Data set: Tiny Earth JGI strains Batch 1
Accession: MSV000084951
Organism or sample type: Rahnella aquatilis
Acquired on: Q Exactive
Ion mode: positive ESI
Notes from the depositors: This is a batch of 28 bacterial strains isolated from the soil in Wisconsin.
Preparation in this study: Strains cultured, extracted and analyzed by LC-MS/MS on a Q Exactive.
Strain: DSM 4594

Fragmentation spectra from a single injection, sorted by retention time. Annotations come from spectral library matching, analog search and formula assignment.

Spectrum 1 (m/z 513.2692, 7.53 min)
Dominant, above 70% of base peak: m/z 513.2698 [C25H38N4NaO6+ (precursor)]
Major, 30-70%: m/z 400.1855 [C19H27N3NaO5+]
Minor, 10-30%: m/z 70.0660 [C4H8N+] 138.0529 [C5H9NNaO2+] 303.1323 [C14H20N2NaO4+]
Trace, below 10%: m/z 71.0694 72.0816 [C4H10N+] 84.0451 84.0815 86.0972 [C5H12N+] 110.0720 [C5H8N3+] 120.0814 [C8H10N+] 129.1028 [C6H13N2O+] 136.0763 158.0579 [C8H9NNaO+] 169.1343 171.1498 [C9H19N2O+] 204.0633 217.1341 [C13H17N2O+] 245.1136 [C10H17N2O5+] 245.1270 251.1369 342.1813 350.2056 [C16H29N3NaO4+] 406.2198
What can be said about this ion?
C25H38N4NaO6+; most likely C25H38N4O6 as [M+Na]+. No structure assigned. Estimated probability 0.96.
Structure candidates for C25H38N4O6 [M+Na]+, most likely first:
tyrosyl-l-valyl-l-prolyl-l-leucine, CC(C)CC(NC(=O)C1CCCN1C(=O)C(NC(=O)C(N)Cc1ccc(O)cc1)C(C)C)C(=O)O, p=0.12
CCC(C)C(NC(=O)C1CCCN1C(=O)C(NC(=O)C(N)Cc1ccc(O)cc1)C(C)C)C(=O)O (in silico), p=0.04
other, p=0.84

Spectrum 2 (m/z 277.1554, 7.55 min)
Dominant, above 70% of base peak: m/z 136.0761 [C8H10NO+]
Major, 30-70%: m/z 86.0972 [C5H12N+] 204.1389 277.1553 [C15H21N2O3+ (precursor)]
Minor, 10-30%: m/z 107.0497 [C7H7O+] 120.0813 171.1132 [C8H15N2O2+] 245.1290 249.1603 [C14H21N2O2+ loss of CO]
Trace, below 10%: m/z 69.0708 70.0660 114.0919 119.0496 132.0118 166.0866 232.1338 [C14H18NO2+ loss of CH3NO] 235.1698 249.0698
Annotation?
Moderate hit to Cyclo(Tyr-Leu), CC(C)CC1NC(=O)C(Cc2ccc(O)cc2)NC1=O; C15H20N2O3 as [M+H]+. The formula is firmer than the structure. (Organic acids and derivatives > Carboxylic acids and derivatives)

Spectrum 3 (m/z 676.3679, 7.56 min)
Dominant, above 70% of base peak: m/z 136.0761 [C8H10NO+] 155.0820 [C7H11N2O2+]
Major, 30-70%: m/z 70.0660 [C4H8N+] 86.0972 [C5H12N+] 127.0870 [C6H11N2O+] 183.1499 [C10H19N2O+] 268.1665 [C13H22N3O3+] 385.2454
Minor, 10-30%: m/z 181.0978 [C9H13N2O2+] 211.1447 [C11H19N2O2+] 231.1709 [C11H23N2O3+] 240.1712 [C12H22N3O2+] 292.1302 [C14H18N3O4+] 328.2238 [C16H30N3O4+] 349.1516 676.3629 [C32H50N7O9+ (precursor)]
Trace, below 10%: m/z 120.0810 258.0772 266.1146 [C12H16N3O4+] 275.1038 [C14H15N2O4+] 311.1351 [C12H23O9+] 351.2031 367.2345 379.1986 542.2616 559.2900 [C27H39N6O7+] 597.9189 658.3564
What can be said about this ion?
C32H50N7O9+; most likely C32H49N7O9 as [M+H]+. No structure assigned. Likely class: Carboxylic acids and derivatives. Estimated probability 0.90.

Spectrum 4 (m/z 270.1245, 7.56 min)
Dominant, above 70% of base peak: m/z 270.1246 [C15H16N3O2+ (precursor)]
Major, 30-70%: m/z 132.0814 [C9H10N+] 159.0922 [C10H11N2+] 225.1030 [C14H13N2O+ loss of CH3NO] 252.1136 [C15H14N3O+ loss of H2O]
Minor, 10-30%: m/z 84.0453 [C4H6NO+]
Trace, below 10%: m/z 55.0253 70.0660 [C4H8N+] 82.9155 86.0973 88.0997 110.0720 [C5H8N3+] 120.0816 [C8H10N+] 125.0716 [C6H9N2O+] 139.0508 [C6H7N2O2+] 150.0264 153.0663 [C7H9N2O2+] 158.0844 180.0815 [C13H10N+ loss of C2H6N2O2] 206.1865 208.0766 [C14H10NO+ loss of CH6N2O] 216.0947 224.2038 235.2956 253.0982 [C15H13N2O2+ loss of NH3]
What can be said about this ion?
Ion formula C15H16N3O2+; adduct and structure open. Estimated probability 0.98.

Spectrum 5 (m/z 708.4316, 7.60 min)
Dominant, above 70% of base peak: m/z 213.1240 [C10H17N2O3+] 397.2457 496.3145 [C24H42N5O6+]
Major, 30-70%: m/z 70.0660 [C4H8N+] 72.0816 [C4H10N+] 197.1291 [C10H17N2O2+] 298.1770 [C14H24N3O4+]
Minor, 10-30%: m/z 169.1341 [C9H17N2O+] 199.1087 [C9H15N2O3+] 280.1662 [C14H22N3O3+] 296.1978 [C15H26N3O3+] 369.2509 [C18H33N4O4+] 428.2154 [C18H30N5O7+] 429.2179 430.2208 468.3195 478.3037
Trace, below 10%: m/z 115.0872 116.0712 [C5H10NO2+] 171.1135 [C8H15N2O2+] 183.1500 226.1187 234.1607 312.1917 331.1618 [C13H23N4O6+] 379.2348 395.2664 570.4340
What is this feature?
C34H58N7O9+; most likely C34H57N7O9 as [M+H]+. No structure assigned. Estimated probability 0.99.
Structure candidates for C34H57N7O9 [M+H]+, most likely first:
CC(C)C(NC(=O)C(NC(=O)C1CCCN1C(=O)C(N)C(C)O)C(C)C)C(=O)NC(C(=O)N1CCCC1C(=O)N1CCCC1C(=O)O)C(C)C, p=0.49
other, p=0.51

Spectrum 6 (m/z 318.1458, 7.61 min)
Dominant, above 70% of base peak: m/z 144.0449 [C9H6NO+]
Major, 30-70%: m/z 84.0816 [C5H10N+]
Minor, 10-30%: m/z 255.1135 [C15H15N2O2+ loss of CH5NO2] 318.1458 [C16H20N3O4+ (precursor)]
Trace, below 10%: m/z 70.0660 [C4H8N+] 86.0972 130.0658 130.0868 147.1133 [C6H15N2O2+]
What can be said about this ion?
C16H20N3O4+; most likely C16H19N3O4 as [M+H]+. No structure assigned. Estimated probability 0.98.
Structure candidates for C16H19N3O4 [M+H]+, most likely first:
NC(CCCCNC(=O)C(=O)c1c[nH]c2ccccc12)C(=O)O (in silico), p=0.13
other, p=0.87

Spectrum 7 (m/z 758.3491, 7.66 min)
Dominant, above 70% of base peak: m/z 344.1826 [C15H26N3O6+]
Major, 30-70%: m/z 70.0660 [C4H8N+] 227.1033 [C10H15N2O4+] 588.3058
Minor, 10-30%: m/z 159.0922 [C10H11N2+] 199.1082 [C9H15N2O3+] 217.1340 [C13H17N2O+] 229.1189 [C10H17N2O4+] 245.1295 [C14H17N2O2+] 268.1661 [C13H22N3O3+] 398.1837 [C20H24N5O4+]
Trace, below 10%: m/z 72.0817 143.1190 171.1129 178.9062 183.1136 245.1144 289.1332 294.1245 [C17H16N3O2+] 322.1198 326.1717 [C15H24N3O5+] 339.1470 361.1714 381.1571 387.2414 [C21H31N4O3+] 415.2357 [C22H31N4O4+] 644.3070 758.3507 [C34H48N9O11+ (precursor)]
Best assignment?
C34H48N9O11+; most likely C34H47N9O11 as [M+H]+. No structure assigned. Estimated probability 0.94.

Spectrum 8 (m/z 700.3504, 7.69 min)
Dominant, above 70% of base peak: m/z 70.0661 [C4H8N+] 323.1726 [C15H23N4O4+]
Major, 30-70%: m/z 101.0717 [C4H9N2O+] 120.0814 [C8H10N+] 203.1216 [C9H19N2OS+] 212.1398 [C10H18N3O2+] 226.1198 [C10H16N3O3+]
Minor, 10-30%: m/z 72.0817 [C4H10N+] 84.0453 [C4H6NO+] 115.0872 [C5H11N2O+] 231.1169 245.1296 [C14H17N2O2+] 295.1766 [C13H27O7+] 305.1611
Trace, below 10%: m/z 85.0303 86.0972 [C5H12N+] 98.0608 [C5H8NO+] 107.1405 126.0555 [C6H8NO2+] 155.1186 [C8H15N2O+] 167.1186 [C9H15N2O+] 357.7222 404.1649 [C20H26N3O4S+] 461.6986 470.2433 571.3193 595.0034 613.2710 [C31H41N4O7S+ loss of C3H9N3]
Identity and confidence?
Ion formula C34H50N7O7S+; adduct and structure open. This ion alone may not settle the call. Estimated probability 0.91.

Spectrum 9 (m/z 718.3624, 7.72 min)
Dominant, above 70% of base peak: m/z 341.1828 [C15H25N4O5+]
Major, 30-70%: m/z 70.0660 [C4H8N+] 244.1298 [C10H18N3O4+]
Minor, 10-30%: m/z 120.0814 [C8H10N+] 147.0769 [C5H11N2O3+] 203.1218 [C9H19N2OS+]
Trace, below 10%: m/z 72.0816 [C4H10N+] 86.0972 98.0607 102.0556 126.0555 [C6H8NO2+] 130.0504 136.0763 [C8H10NO+] 155.1184 [C8H15N2O+] 167.1183 169.1342 195.1135 [C10H15N2O2+] 197.1291 217.1343 227.1032 231.1168 245.1138 [C10H17N2O5+] 245.1291 [C14H17N2O2+] 283.1449 324.1554 404.1655 475.2410 488.2506 [C16H38N7O8S+]
What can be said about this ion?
C34H52N7O8S+; most likely C34H51N7O8S as [M+H]+. No structure assigned. Estimated probability 0.99.
Structure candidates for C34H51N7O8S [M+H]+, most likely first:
CSCCC(NC(=O)C(N)C(C)C)C(=O)NC(Cc1ccccc1)C(=O)N1CCCC1C(=O)N1CCCC1C(=O)NC(CCC(N)=O)C(=O)O, p=0.54
other, p=0.46

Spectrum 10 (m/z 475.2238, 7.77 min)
Dominant, above 70% of base peak: m/z 70.0660 [C4H8N+] 229.1553 [C11H21N2O3+]
Minor, 10-30%: m/z 72.0817 [C4H10N+] 169.1342 [C9H17N2O+] 171.0768 [C7H11N2O3+]
Trace, below 10%: m/z 56.0504 84.0816 86.0972 [C5H12N+] 104.0537 [C4H10NS+] 120.0814 [C8H10N+] 129.1027 155.1184 183.1503 197.1292 [C10H17N2O2+] 203.1216 217.1341 219.0805 231.1167 245.1290 [C14H17N2O2+] 247.0753 251.1222 261.1058 328.1708 360.1744
Identity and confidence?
C20H35N4O7S+; most likely C20H34N4O7S as [M+H]+. No structure assigned. Estimated probability 0.97.
Structure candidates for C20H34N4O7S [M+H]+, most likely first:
CCC(C)C(NC(=O)C1CCCN1C(=O)C(CCSC)NC(=O)C(N)CC(=O)O)C(=O)O (in silico), p=0.08
CSCCC(NC(=O)C(N)CC(=O)O)C(=O)N1CCCC1C(=O)NC(CC(C)C)C(=O)O (in silico), p=0.04
other, p=0.88

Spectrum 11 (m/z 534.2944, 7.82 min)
Dominant, above 70% of base peak: m/z 70.0660 [C4H8N+]
Major, 30-70%: m/z 213.1239 [C10H17N2O3+] 263.1397 [C14H19N2O3+]
Minor, 10-30%: m/z 86.0973 [C5H12N+] 173.1293 [C8H17N2O2+] 201.1239 [C9H17N2O3+]
Trace, below 10%: m/z 72.0815 116.0712 [C5H10NO2+] 141.1023 169.0980 211.1449 334.1766 [C17H24N3O4+]
Best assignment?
C26H40N5O7+; most likely C26H39N5O7 as [M+H]+. No structure assigned. Likely class: Polypeptides. Estimated probability 0.99.
Structure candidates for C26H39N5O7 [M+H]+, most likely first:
CC(NC(=O)C(NC(=O)C(N)C(C)O)C(C)C)C(=O)N1CCCC1C(=O)NC(Cc1ccccc1)C(=O)O, p=0.10
other, p=0.90

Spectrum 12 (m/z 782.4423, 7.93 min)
Dominant, above 70% of base peak: m/z 555.3152 [C25H43N6O8+]
Minor, 10-30%: m/z 70.0660 [C4H8N+] 86.0972 [C5H12N+] 200.1400 [C9H18N3O2+] 211.1447 [C11H19N2O2+] 248.1247 [C9H18N3O5+] 308.1976 [C16H26N3O3+] 409.2453 458.2624
Trace, below 10%: m/z 98.0607 [C5H8NO+] 126.0555 [C6H8NO2+] 147.0768 [C5H11N2O3+] 155.1182 167.1185 [C9H15N2O+] 183.1497 [C10H19N2O+] 195.1135 [C10H15N2O2+] 228.1347 [C10H18N3O3+] 230.1143 280.2032 294.1822 312.1927 [C15H26N3O4+] 325.1879 365.2193 391.2347 427.2563 440.2530 537.3050 636.3745
Identity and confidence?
C35H60N9O11+; most likely C35H59N9O11 as [M+H]+. No structure assigned. Likely class: Polypeptides. Estimated probability 0.98.
Structure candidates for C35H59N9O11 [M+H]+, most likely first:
CCC(C)C(NC(=O)C(N)CC(N)=O)C(=O)N1CCCC1C(=O)N1CCCC1C(=O)NC(CC(C)C)C(=O)NC(C(=O)NC(CCC(N)=O)C(=O)O)C(C)O, p=0.43
other, p=0.57

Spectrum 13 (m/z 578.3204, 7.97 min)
Dominant, above 70% of base peak: m/z 201.1240 [C9H17N2O3+] 300.1925 [C14H26N3O4+]
Major, 30-70%: m/z 72.0817 [C4H10N+] 116.0712 [C5H10NO2+] 136.0761 [C8H10NO+] 173.1291 [C8H17N2O2+] 279.1347 [C14H19N2O4+]
Minor, 10-30%: m/z 70.0661 [C4H8N+] 86.0971 [C5H12N+] 235.1447 [C13H19N2O2+]
Trace, below 10%: m/z 55.0551 110.0719 120.0814 213.1238 229.1555 [C11H21N2O3+] 255.1712 [C13H23N2O3+] 262.1086 263.1399 [C14H19N2O3+] 418.2354 435.2613 [C22H35N4O5+] 463.2569 [C23H35N4O6+]
Identity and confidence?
C28H44N5O8+; most likely C28H43N5O8 as [M+H]+. No structure assigned. Likely class: Carboxylic acids and derivatives. Estimated probability 0.93.
Structure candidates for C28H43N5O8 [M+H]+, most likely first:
CC(C)CC(NC(=O)C(N)CO)C(=O)NC(C(=O)NC(Cc1ccc(O)cc1)C(=O)N1CCCC1C(=O)O)C(C)C (in silico), p=0.10
other, p=0.90

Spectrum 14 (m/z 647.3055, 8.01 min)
Dominant, above 70% of base peak: m/z 136.0762 [C8H10NO+] 203.1033 [C8H15N2O4+]
Major, 30-70%: m/z 70.0660 [C4H8N+]
Minor, 10-30%: m/z 211.1085 [C10H15N2O3+]
Trace, below 10%: m/z 86.0972 119.0497 185.0926 282.1452 [C13H20N3O4+] 366.1660 445.2105
Which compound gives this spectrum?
C30H43N6O10+; most likely C30H42N6O10 as [M+H]+. No structure assigned. Likely class: Polypeptides. Estimated probability 0.99.

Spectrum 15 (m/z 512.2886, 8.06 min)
Dominant, above 70% of base peak: m/z 70.0660 [C4H8N+]
Major, 30-70%: m/z 217.1342 [C13H17N2O+] 268.1661 [C13H22N3O3+]
Minor, 10-30%: m/z 72.0817 [C4H10N+] 86.0972 [C5H12N+] 120.0814 [C8H10N+] 136.0762 [C8H10NO+] 169.1342 [C9H17N2O+] 197.1291 [C10H17N2O2+] 229.1551 [C11H21N2O3+] 245.1289 [C14H17N2O2+] 484.2935 [C26H38N5O4+ loss of CO] 512.2881 [C27H38N5O5+ (precursor)]
Trace, below 10%: m/z 84.0816 [C5H10N+] 110.0719 [C5H8N3+] 116.0713 [C5H10NO2+] 155.0823 169.0977 [C8H13N2O2+] 183.1499 233.1293 284.1399 [C16H18N3O2+] 316.1668 [C17H22N3O3+] 337.2237 344.1823 365.2196 [C18H29N4O4+] 430.7193 431.2206 441.2529
What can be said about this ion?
C27H38N5O5+; most likely C27H37N5O5 as [M+H]+. No structure assigned. Likely class: Carboxylic acids and derivatives. Estimated probability 0.97.
Structure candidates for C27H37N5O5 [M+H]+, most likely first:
CC1NC(=O)C(C(C)C)NC(=O)C2CCCN2C(=O)C(Cc2ccccc2)NC(=O)C2CCCN2C1=O (in silico), p=0.15
other, p=0.85

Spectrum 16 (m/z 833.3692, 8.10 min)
Dominant, above 70% of base peak: m/z 70.0660 [C4H8N+] 260.1249 [C10H18N3O5+]
Major, 30-70%: m/z 136.0762 [C8H10NO+] 340.1505 [C13H20N6O5+•] 411.1877
Minor, 10-30%: m/z 185.0926 [C8H13N2O3+] 197.1292 [C10H17N2O2+] 225.1237 [C11H17N2O3+]
Trace, below 10%: m/z 86.0972 [C5H12N+] 88.0402 [C3H6NO2+] 109.9275 157.0976 [C7H13N2O2+] 157.8612 180.8239 231.0117 324.2736 383.1928 [C16H31O10+] 404.1074 418.0085 423.1880 546.2587 [C26H36N5O8+] 769.1569
What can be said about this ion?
C37H53N8O14+; most likely C37H52N8O14 as [M+H]+. No structure assigned. Estimated probability 0.95.
Structure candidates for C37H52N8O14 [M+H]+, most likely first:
CC(C)CC(NC(=O)C1CCC(=O)N1)C(=O)NC(CC(=O)O)C(=O)NC(C)C(=O)NC(Cc1ccc(O)cc1)C(=O)N1CCCC1C(=O)NC(CO)C(=O)NCC(=O)O (in silico), p=0.09
CCC(C)C(NC(=O)C1CCC(=O)N1)C(=O)NC(CC(=O)O)C(=O)NC(C)C(=O)NC(Cc1ccc(O)cc1)C(=O)N1CCCC1C(=O)NC(CO)C(=O)NCC(=O)O (in silico), p=0.03
other, p=0.88

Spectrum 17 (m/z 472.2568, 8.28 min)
Dominant, above 70% of base peak: m/z 70.0661 [C4H8N+]
Minor, 10-30%: m/z 72.0817 [C4H10N+] 86.0973 [C5H12N+] 125.0717 [C6H9N2O+] 159.0923 [C10H11N2+] 183.1498 [C10H19N2O+] 211.1447 [C11H19N2O2+] 245.0927 [C13H13N2O3+] 256.1451 [C15H18N3O+] 262.1196 [C13H16N3O3+] 284.1400 [C16H18N3O2+] 359.1728 [C18H23N4O4+] 472.2570 [C24H34N5O5+ (precursor)]
Trace, below 10%: m/z 84.0816 98.0608 [C5H8NO+] 120.0814 126.0559 129.1030 144.0813 226.1192 229.1550 422.1736
Annotation?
C24H34N5O5+; most likely C24H33N5O5 as [M+H]+. No structure assigned. Estimated probability 0.99.
Structure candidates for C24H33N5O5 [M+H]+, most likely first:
CC(C)CC(N)C(=O)N1CCCC1C(=O)NC(Cc1c[nH]c2ccccc12)C(=O)NCC(=O)O (in silico), p=0.11
CCC(C)C(N)C(=O)N1CCCC1C(=O)NC(Cc1c[nH]c2ccccc12)C(=O)NCC(=O)O (in silico), p=0.04
other, p=0.85

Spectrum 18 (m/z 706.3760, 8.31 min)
Dominant, above 70% of base peak: m/z 706.3770 [C31H53N7NaO10+ (precursor)]
Major, 30-70%: m/z 428.2152 [C18H30N5O7+]
Minor, 10-30%: m/z 70.0660 [C4H8N+] 226.1191 [C10H16N3O3+] 331.1616 375.2378 464.2484 617.3655 [C29H50N6NaO7+ loss of C2H3NO3] 689.3489 [C31H50N6NaO10+ loss of NH3]
Trace, below 10%: m/z 86.0970 [C5H12N+] 104.8795 168.8108 180.0271 216.0979 220.7643 229.1550 [C11H21N2O3+] 265.1174 341.1824 350.2070 384.6740 447.2222 495.2809 [C22H40N4NaO7+] 592.3345 [C27H47N5NaO8+] 616.1379
Annotation?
C31H53N7NaO10+; most likely C31H53N7O10 as [M+Na]+. No structure assigned. Likely class: Carboxylic acids and derivatives. Estimated probability 0.94.

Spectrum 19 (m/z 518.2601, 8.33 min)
Dominant, above 70% of base peak: m/z 306.1068 [C12H17N3NaO5+] 419.1911 [C18H28N4NaO6+ loss of C5H9NO] 518.2602 [C23H37N5NaO7+ (precursor)]
Minor, 10-30%: m/z 70.0661 [C4H8N+] 373.1856 [C17H26N4NaO4+]
Trace, below 10%: m/z 72.0816 86.0973 [C5H12N+] 209.0537 251.1366 401.1802 418.2083
Which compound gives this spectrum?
C23H37N5NaO7+; most likely C23H37N5O7 as [M+Na]+. No structure assigned. Likely class: Polypeptides. Estimated probability 0.98.
Structure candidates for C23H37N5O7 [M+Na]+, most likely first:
CCC(C)C(NC(=O)C1CCCN1C(=O)CNC(=O)C1CCC(=O)N1)C(=O)NC(C(=O)O)C(C)C (in silico), p=0.15
CC(C)CC(NC(=O)C1CCCN1C(=O)CNC(=O)C1CCC(=O)N1)C(=O)NC(C(=O)O)C(C)C (in silico), p=0.07
other, p=0.78

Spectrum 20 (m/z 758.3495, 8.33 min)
Dominant, above 70% of base peak: m/z 70.0660 [C4H8N+] 344.1825 [C15H26N3O6+]
Major, 30-70%: m/z 217.1343 [C13H17N2O+] 227.1034 [C10H15N2O4+]
Minor, 10-30%: m/z 159.0922 [C10H11N2+] 199.1084 [C9H15N2O3+] 229.1190 [C10H17N2O4+] 245.1291 [C14H17N2O2+] 588.3048
Trace, below 10%: m/z 120.0815 125.0715 169.0974 [C8H13N2O2+] 171.1132 195.0770 228.1352 [C10H18N3O3+] 245.1137 [C10H17N2O5+] 247.1298 [C10H19N2O5+] 256.1455 [C15H18N3O+] 268.1661 [C13H22N3O3+] 284.1396 [C16H18N3O2+] 294.1243 [C17H16N3O2+] 339.1455 381.1563 387.2405 398.1839 [C20H24N5O4+] 399.1674 491.2513 513.2114 [C24H29N6O7+]
Annotation?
C34H48N9O11+; most likely C34H47N9O11 as [M+H]+. No structure assigned. Estimated probability 0.97.

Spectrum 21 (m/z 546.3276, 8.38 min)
Dominant, above 70% of base peak: m/z 546.3276 [C26H45N5NaO6+ (precursor)]
Major, 30-70%: m/z 70.0660 [C4H8N+]
Minor, 10-30%: m/z 86.0972 [C5H12N+] 229.1556 [C11H21N2O3+] 350.2061 [C16H29N3NaO4+] 403.2688 [C20H36N4NaO3+] 449.2747 [C21H38N4NaO5+ loss of C5H7NO]
Trace, below 10%: m/z 71.0691 72.0816 [C4H10N+] 84.0450 [C4H6NO+] 84.0815 [C5H10N+] 110.0718 [C5H8N3+] 120.0812 [C8H10N+] 127.0871 [C6H11N2O+] 129.1027 [C6H13N2O+] 136.0764 138.0533 [C5H9NNaO2+] 140.0683 169.1339 171.0771 [C7H11N2O3+] 187.1084 197.1291 [C10H17N2O2+] 215.1399 [C10H19N2O3+] 237.1217 [C10H18N2NaO3+] 253.1529 263.1398 [C14H19N2O3+] 334.1739 [C12H24N5O6+] 448.1862
What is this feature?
C26H45N5NaO6+; most likely C26H45N5O6 as [M+Na]+. No structure assigned. Likely class: Polypeptides. Estimated probability 0.97.
Structure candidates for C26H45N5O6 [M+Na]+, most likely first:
CCC(C)C(N)C(=O)NC(C(=O)N1CCCC1C(=O)NC(C(=O)N1CCCC1C(=O)O)C(C)C)C(C)C (in silico), p=0.08
CC(C)CC(NC(=O)C(N)C(C)C)C(=O)N1CCCC1C(=O)NC(C(=O)N1CCCC1C(=O)O)C(C)C, p=0.05
CC(C)CC(N)C(=O)NC(C(=O)N1CCCC1C(=O)NC(C(=O)N1CCCC1C(=O)O)C(C)C)C(C)C (in silico), p=0.04
other, p=0.83

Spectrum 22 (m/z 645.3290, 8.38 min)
Dominant, above 70% of base peak: m/z 86.0972 [C5H12N+] 340.1332
Major, 30-70%: m/z 70.0660 [C4H8N+] 104.0535 [C4H10NS+] 217.1375 [C10H21N2OS+] 425.2223
Minor, 10-30%: m/z 56.0504 [C3H6N+] 181.0976 [C9H13N2O2+] 199.1083 [C9H15N2O3+] 201.1062 [C9H17N2OS+] 209.0927 [C10H13N2O3+] 229.1008 [C10H17N2O2S+] 245.1323 [C11H21N2O2S+] 288.1921 [C13H26N3O4+] 358.1438 [C15H24N3O5S+] 447.2255 453.2180 471.2285 [C21H35N4O6S+] 510.2391 [C23H36N5O6S+] 645.3287 [C28H49N6O9S+ (precursor)]
Trace, below 10%: m/z 72.0815 [C4H10N+] 153.1028 [C8H13N2O+] 171.1133 [C8H15N2O2+] 207.1006 [C8H11N6O+] 227.1034 [C10H15N2O4+] 229.1550 246.1251 [C13H16N3O2+] 419.2339
Best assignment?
C28H49N6O9S+; most likely C28H48N6O9S as [M+H]+. No structure assigned. Likely class: Polypeptides. Estimated probability 0.92.
Structure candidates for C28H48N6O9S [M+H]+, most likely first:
CCC(C)C(NC(=O)C(CCSC)NC(=O)C1CCCN1C(=O)C(N)CCC(=O)O)C(=O)NCC(=O)NC(C(=O)O)C(C)C, p=0.30
CSCCC(NC(=O)C1CCCN1C(=O)C(N)CCC(=O)O)C(=O)NC(CC(C)C)C(=O)NCC(=O)NC(C(=O)O)C(C)C (in silico), p=0.06
other, p=0.64
